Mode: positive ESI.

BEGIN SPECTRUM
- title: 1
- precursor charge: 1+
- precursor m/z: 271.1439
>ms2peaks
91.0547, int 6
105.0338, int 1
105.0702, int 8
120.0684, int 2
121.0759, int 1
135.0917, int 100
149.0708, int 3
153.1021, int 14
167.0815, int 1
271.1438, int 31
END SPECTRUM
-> Likely formula C16H18N2O2 ([M+H]+, ion C16H19N2O2+). tR 359 s.
Peak assignments: 91.0547 = C7H7+ loss of C9H12N2O2 | 105.0702 = C8H9+ loss of C8H10N2O2 | 135.0917 = C8H11N2+ loss of C8H8O2 | 153.1021 = C8H13N2O+ loss of C8H6O | 271.1438 = C16H19N2O2+ precursor
Ranked candidates for C16H18N2O2 [M+H]+: (3,5,6-trimethylpyrazin-2-yl)methyl 2-phenylacetate, Cc1nc(C)c(COC(=O)Cc2ccccc2)nc1C 12% | not listed 88%

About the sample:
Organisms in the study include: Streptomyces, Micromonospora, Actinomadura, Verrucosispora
Acquired on: Q Exactive
Material: bacterial culture crude extract
Extract: ethyl acetate
Medium: medium A1
Time: 7 days
Strain: PTE-030
Method: Q Exactive, C18, positive mode
Data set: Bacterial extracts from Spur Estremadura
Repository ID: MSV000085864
